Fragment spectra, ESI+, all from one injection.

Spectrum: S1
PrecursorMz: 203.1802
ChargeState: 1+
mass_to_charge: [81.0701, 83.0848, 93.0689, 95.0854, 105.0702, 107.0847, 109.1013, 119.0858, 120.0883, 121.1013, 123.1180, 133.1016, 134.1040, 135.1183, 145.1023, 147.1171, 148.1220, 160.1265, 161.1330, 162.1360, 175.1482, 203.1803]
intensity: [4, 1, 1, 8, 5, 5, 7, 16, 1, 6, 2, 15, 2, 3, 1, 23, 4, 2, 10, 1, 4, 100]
annotation: ["C6H9+", "C6H11+", "C7H9+", "C7H11+", "C8H9+ loss of C7H14", "C8H11+ loss of C7H12", "C8H13+ loss of C7H10", "C9H11+ loss of C6H12", null, "C9H13+ loss of C6H10", "C9H15+ loss of C6H8", "C10H13+ loss of C5H10", null, null, "C11H13+ loss of C4H10", "C11H15+ loss of C4H8", null, null, "C12H17+ loss of C3H6", null, "C13H19+ loss of C2H4", "precursor"]
Annotation: Ion formula C15H23+; adduct and structure open. Retention time: 8.0 min.

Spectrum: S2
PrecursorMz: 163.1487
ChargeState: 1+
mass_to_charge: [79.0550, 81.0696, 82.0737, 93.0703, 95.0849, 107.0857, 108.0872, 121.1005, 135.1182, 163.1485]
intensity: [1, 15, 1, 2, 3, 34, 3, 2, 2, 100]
annotation: [null, "C6H9+ loss of C6H10", null, "C7H9+ loss of C5H10", "C7H11+ loss of C5H8", "C8H11+ loss of C4H8", null, "C9H13+ loss of C3H6", null, "precursor"]
Annotation: Ion formula C12H19+; adduct and structure open. Retention time: 8.0 min.

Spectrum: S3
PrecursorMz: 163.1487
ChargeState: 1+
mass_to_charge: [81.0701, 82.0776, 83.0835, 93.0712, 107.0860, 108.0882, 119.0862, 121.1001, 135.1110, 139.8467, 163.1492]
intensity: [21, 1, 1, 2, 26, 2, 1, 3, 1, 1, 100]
annotation: ["C6H9+ loss of C6H10", null, null, "C7H9+ loss of C5H10", "C8H11+ loss of C4H8", null, "C9H11+ loss of C3H8", "C9H13+ loss of C3H6", null, null, "precursor"]
Annotation: Ion formula C12H19+; adduct and structure open. Retention time: 8.1 min.

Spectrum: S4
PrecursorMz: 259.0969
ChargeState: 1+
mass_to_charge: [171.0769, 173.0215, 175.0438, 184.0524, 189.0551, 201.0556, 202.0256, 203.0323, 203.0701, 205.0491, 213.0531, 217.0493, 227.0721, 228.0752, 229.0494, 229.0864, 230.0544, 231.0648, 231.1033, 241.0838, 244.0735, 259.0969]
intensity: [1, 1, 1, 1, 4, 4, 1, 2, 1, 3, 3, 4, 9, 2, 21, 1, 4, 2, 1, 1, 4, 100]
annotation: [null, null, null, null, "C11H9O3+ loss of C4H6O", "C12H9O3+ loss of C3H6O", null, "C11H7O4+ loss of C4H8", "C12H11O3+ loss of C3H4O", "C11H9O4+ loss of C4H6", "C13H9O3+ loss of C2H6O", "C12H9O4+ loss of C3H6", null, null, "C13H9O4+ loss of C2H6", "C14H13O3+ loss of CH2O", null, "C13H11O4+ loss of C2H4", "C14H15O3+ loss of CO", "C15H13O3+ loss of H2O", null, "precursor"]
Annotation: Ion formula C15H15O4+; adduct and structure open. Retention time: 8.1 min.

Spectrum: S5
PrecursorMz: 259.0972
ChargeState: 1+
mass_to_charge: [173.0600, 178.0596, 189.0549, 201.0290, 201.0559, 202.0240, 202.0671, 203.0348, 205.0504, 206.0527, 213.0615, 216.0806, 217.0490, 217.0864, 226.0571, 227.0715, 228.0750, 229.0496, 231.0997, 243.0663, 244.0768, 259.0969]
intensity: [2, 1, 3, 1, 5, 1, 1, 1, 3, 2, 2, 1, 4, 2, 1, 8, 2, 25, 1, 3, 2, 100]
annotation: ["C11H9O2+ loss of C4H6O2", null, "C11H9O3+ loss of C4H6O", null, "C12H9O3+ loss of C3H6O", null, null, null, "C11H9O4+ loss of C4H6", null, null, null, "C12H9O4+ loss of C3H6", "C13H13O3+ loss of C2H2O", null, "C14H11O3+ loss of CH4O", null, "C13H9O4+ loss of C2H6", null, "C14H11O4+ loss of CH4", null, "precursor"]
Annotation: Ion formula C15H15O4+; adduct and structure open. Retention time: 8.1 min.

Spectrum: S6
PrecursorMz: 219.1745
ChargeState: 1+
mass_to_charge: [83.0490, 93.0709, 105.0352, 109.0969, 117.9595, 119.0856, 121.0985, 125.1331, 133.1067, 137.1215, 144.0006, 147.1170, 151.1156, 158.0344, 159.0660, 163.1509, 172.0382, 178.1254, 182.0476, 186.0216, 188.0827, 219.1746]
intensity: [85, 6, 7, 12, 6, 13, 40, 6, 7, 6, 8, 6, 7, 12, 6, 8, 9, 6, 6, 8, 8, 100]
annotation: ["C5H7O+", "C7H9+", null, null, null, "C9H11+", null, "C9H17+ loss of C6H6O", null, null, null, "C11H15+ loss of C4H8O", null, null, null, null, null, null, null, null, null, "precursor"]
Annotation: Ion formula C15H23O+; adduct and structure open. Retention time: 8.2 min.
Ranked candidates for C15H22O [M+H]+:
  Turmerone, CC(C)=CC(=O)CC(C)C1=CCC(C)=CC1, p=0.24
  Curlone, C=C1C=CC(C(C)CC(=O)C=C(C)C)CC1, p=0.11
  CC(C)=CC(=O)C=C1C=C(C)CC(C)(C)C1, p=0.07
  something else, p=0.58

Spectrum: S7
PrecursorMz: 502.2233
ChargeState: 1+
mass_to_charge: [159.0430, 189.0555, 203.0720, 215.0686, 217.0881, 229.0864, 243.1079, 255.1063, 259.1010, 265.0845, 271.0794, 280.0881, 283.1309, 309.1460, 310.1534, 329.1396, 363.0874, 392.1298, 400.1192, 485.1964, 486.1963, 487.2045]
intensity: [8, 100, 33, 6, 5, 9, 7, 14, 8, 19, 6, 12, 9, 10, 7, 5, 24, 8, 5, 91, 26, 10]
annotation: ["C10H7O2+", "C11H9O3+", null, "C13H11O3+", null, "C14H13O3+", null, null, null, "C17H13O3+", null, null, "C18H19O3+", "C20H21O3+", null, "C19H21O5+", "C21H15O6+", null, "C24H18NO5+", "C30H29O6+ loss of NH3", null, null]
Annotation: Ion formula C30H32NO6+; adduct and structure open. Retention time: 8.4 min.

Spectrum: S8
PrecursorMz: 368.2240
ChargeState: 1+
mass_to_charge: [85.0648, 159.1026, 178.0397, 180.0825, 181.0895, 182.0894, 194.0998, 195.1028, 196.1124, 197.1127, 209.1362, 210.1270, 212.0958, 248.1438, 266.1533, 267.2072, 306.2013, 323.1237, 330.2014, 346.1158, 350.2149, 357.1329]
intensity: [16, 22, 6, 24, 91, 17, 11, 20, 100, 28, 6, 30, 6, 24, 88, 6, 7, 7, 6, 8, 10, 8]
annotation: ["C5H9O+", "C8H15O3+", null, null, null, null, null, "C11H15O3+", "C14H14N+", null, null, "C15H16N+", null, "C18H18N+", "C18H20NO+", null, null, null, null, null, null, null]
Annotation: Ion formula C23H30NO3+; adduct and structure open. Retention time: 8.5 min.

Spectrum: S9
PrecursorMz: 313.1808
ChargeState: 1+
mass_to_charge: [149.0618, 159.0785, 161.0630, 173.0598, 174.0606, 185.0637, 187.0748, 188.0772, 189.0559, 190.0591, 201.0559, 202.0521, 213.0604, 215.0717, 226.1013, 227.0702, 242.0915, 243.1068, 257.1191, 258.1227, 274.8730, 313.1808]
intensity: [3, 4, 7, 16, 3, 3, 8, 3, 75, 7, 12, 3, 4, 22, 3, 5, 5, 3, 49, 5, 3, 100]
annotation: [null, null, null, "C11H9O2+", null, null, "C12H11O2+", null, "C11H9O3+", null, "C12H9O3+", null, null, "C13H11O3+ loss of C7H14", null, "C14H11O3+ loss of C6H14", null, null, "C16H17O3+ loss of C4H8", null, null, "precursor"]
Annotation: C20H25O3+; most likely C20H24O3 as [M+H]+. No structure assigned. Retention time: 8.5 min.

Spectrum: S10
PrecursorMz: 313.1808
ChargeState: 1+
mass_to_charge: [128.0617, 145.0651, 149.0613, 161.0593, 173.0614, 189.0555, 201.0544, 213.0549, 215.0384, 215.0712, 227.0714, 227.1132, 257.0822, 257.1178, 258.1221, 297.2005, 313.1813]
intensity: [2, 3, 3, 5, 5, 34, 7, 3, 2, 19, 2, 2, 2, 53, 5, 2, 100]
annotation: [null, "C10H9O+", null, "C10H9O2+", null, "C11H9O3+", "C12H9O3+", "C13H9O3+", null, "C13H11O3+ loss of C7H14", null, null, null, "C16H17O3+ loss of C4H8", null, null, "precursor"]
Annotation: C20H25O3+; most likely C20H24O3 as [M+H]+. No structure assigned. Retention time: 8.5 min.

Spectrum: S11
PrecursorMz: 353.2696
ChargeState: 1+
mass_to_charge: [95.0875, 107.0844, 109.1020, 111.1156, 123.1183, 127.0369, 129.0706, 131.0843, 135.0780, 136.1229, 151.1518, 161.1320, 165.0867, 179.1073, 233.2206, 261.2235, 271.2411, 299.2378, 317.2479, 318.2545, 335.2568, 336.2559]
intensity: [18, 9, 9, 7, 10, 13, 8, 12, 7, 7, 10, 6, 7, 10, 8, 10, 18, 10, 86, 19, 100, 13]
annotation: [null, "C8H11+", "C8H13+", "C8H15+", null, null, "C10H9+", "C10H11+", null, null, null, "C12H17+", null, "C11H15O2+", null, null, "C20H31+ loss of CH6O4", "C21H31O+ loss of 3 H2O", "C21H33O2+ loss of 2 H2O", null, "C21H35O3+ loss of H2O", null]
Annotation: C21H37O4+; most likely C21H36O4 as [M+H]+. No structure assigned. Retention time: 8.6 min.

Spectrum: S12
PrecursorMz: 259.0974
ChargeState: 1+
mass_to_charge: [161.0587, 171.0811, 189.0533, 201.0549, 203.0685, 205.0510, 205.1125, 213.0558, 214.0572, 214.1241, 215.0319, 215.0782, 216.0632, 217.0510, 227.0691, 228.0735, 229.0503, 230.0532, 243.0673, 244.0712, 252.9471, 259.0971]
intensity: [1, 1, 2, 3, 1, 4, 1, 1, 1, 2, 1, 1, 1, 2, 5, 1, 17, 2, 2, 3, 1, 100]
annotation: ["C10H9O2+ loss of C5H6O2", "C12H11O+ loss of C3H4O3", "C11H9O3+ loss of C4H6O", "C12H9O3+ loss of C3H6O", "C12H11O3+ loss of C3H4O", "C11H9O4+ loss of C4H6", null, "C13H9O3+ loss of C2H6O", null, null, "C12H7O4+ loss of C3H8", null, null, "C12H9O4+ loss of C3H6", "C14H11O3+ loss of CH4O", null, "C13H9O4+ loss of C2H6", null, null, null, null, "precursor"]
Annotation: Ion formula C15H15O4+; adduct and structure open. Retention time: 8.7 min.

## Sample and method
Sample origin: Citrus sinensis
Mass spectrometer: maXis 4G
Preparation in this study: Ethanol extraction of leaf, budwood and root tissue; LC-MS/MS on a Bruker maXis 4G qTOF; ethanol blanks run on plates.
Sample metadata: genotype: rootstock Swingle; disease rating: 3; strain: Hamlin scion; setting: orchard grove; material: Roots; extract: ethanol
Data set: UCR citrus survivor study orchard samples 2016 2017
